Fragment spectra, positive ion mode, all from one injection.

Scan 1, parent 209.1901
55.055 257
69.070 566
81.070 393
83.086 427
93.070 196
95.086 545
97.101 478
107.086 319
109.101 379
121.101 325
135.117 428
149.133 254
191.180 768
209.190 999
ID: Composition C14H25O+; not identified further. Estimated probability 1.00. It comes off at 344 s.

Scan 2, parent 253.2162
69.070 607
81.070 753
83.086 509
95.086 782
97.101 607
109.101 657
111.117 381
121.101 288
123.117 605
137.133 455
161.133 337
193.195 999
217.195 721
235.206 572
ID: Composition C16H29O2+; not identified further. Likely class: Fatty Acyls. Estimated probability 1.00. It comes off at 344 s.

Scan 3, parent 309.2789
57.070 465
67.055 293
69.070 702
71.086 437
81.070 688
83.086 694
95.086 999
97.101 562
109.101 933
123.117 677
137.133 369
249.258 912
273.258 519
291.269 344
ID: Composition C20H37O2+; not identified further. Likely class: Fatty Acyls. Estimated probability 1.00. It comes off at 344 s.

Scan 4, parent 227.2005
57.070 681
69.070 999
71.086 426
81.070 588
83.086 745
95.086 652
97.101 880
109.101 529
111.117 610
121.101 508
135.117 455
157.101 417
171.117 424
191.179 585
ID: Composition C14H27O2+; not identified further. Estimated probability 1.00. It comes off at 344 s.

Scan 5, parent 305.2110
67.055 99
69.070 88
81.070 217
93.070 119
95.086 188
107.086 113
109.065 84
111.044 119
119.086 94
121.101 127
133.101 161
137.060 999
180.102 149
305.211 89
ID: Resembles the [M+H-H2O]+ spectrum of FA 18:4;O (m/z 275.2006); the precursor differs by +CH2O. Ion formula C19H29O3+. The scaffold is a hypothesis. It comes off at 344 s.

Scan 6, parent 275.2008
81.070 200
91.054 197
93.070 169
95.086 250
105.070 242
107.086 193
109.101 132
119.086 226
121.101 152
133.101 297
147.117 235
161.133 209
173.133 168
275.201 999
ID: Composition C18H27O2+; not identified further. Likely class: Fatty Acyls. Estimated probability 1.00. It comes off at 347 s.

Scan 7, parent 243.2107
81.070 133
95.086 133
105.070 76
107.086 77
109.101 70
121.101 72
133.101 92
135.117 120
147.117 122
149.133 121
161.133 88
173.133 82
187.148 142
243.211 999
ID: Composition C18H27+; not identified further. Estimated probability 1.00. It comes off at 347 s.

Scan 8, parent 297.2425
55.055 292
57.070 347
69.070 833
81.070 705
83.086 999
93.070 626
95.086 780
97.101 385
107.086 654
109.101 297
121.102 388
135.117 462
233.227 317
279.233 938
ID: Composition C18H33O3+; not identified further. Estimated probability 1.00. It comes off at 351 s.

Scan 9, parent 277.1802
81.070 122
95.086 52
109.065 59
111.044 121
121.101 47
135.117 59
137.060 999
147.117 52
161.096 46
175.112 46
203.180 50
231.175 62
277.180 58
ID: Composition C17H25O3+; not identified further. Estimated probability 1.00. It comes off at 352 s.

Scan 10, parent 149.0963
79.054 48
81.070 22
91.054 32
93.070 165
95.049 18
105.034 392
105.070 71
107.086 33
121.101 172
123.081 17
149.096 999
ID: Composition C10H13O+; not identified further. Estimated probability 1.00. It comes off at 353 s.

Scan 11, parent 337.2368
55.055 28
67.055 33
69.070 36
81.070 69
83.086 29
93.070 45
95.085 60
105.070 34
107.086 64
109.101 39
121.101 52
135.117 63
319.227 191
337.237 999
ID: Composition C20H33O4+; not identified further. Estimated probability 1.00. It comes off at 354 s.

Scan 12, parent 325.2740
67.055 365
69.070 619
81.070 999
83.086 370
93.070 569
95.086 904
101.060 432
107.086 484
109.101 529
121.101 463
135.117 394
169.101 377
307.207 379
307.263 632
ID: Composition C20H37O3+; not identified further. Estimated probability 0.97. It comes off at 355 s.

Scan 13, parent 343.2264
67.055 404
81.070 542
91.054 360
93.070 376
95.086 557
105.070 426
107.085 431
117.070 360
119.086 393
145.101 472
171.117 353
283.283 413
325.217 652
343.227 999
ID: Composition C22H31O3+; not identified further. Estimated probability 1.00. It comes off at 355 s.

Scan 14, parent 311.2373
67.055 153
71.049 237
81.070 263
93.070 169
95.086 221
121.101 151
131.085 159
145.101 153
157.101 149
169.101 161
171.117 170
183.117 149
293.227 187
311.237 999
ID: Composition C22H31O+; not identified further. Estimated probability 0.98. It comes off at 356 s.

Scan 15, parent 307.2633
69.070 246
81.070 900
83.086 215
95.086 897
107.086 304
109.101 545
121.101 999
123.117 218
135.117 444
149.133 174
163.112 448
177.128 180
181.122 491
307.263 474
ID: Composition C20H35O2+; not identified further. Estimated probability 1.00. It comes off at 356 s.

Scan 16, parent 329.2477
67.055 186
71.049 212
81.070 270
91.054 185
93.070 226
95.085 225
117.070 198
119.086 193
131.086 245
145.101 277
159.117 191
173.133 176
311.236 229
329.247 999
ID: Composition C22H33O2+; not identified further. Estimated probability 1.00. It comes off at 356 s.

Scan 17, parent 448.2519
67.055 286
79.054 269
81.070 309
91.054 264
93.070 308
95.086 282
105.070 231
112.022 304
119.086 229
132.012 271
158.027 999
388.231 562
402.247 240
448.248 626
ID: Unassigned. It comes off at 357 s.

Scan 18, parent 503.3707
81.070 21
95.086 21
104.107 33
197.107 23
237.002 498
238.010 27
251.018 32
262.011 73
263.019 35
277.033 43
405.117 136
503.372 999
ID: Not annotated. It comes off at 357 s.

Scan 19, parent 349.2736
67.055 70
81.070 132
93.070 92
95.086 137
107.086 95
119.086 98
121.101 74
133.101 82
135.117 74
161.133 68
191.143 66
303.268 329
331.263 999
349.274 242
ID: Composition C22H37O3+; not identified further. Estimated probability 1.00. It comes off at 358 s.

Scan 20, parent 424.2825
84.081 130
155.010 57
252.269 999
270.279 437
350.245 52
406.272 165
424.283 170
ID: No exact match. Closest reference: LPE O-16:1 ([M+H]+ 438.2979), shifted by -14.0157 (-CH2). Likely C20H42NO6P, observed as [M+H]+. Suggests one CH2 fewer (demethylated form or lower homolog). It comes off at 360 s.

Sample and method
Source given for the study: environmental samples
Mass spectrometer: Q Exactive
Preparation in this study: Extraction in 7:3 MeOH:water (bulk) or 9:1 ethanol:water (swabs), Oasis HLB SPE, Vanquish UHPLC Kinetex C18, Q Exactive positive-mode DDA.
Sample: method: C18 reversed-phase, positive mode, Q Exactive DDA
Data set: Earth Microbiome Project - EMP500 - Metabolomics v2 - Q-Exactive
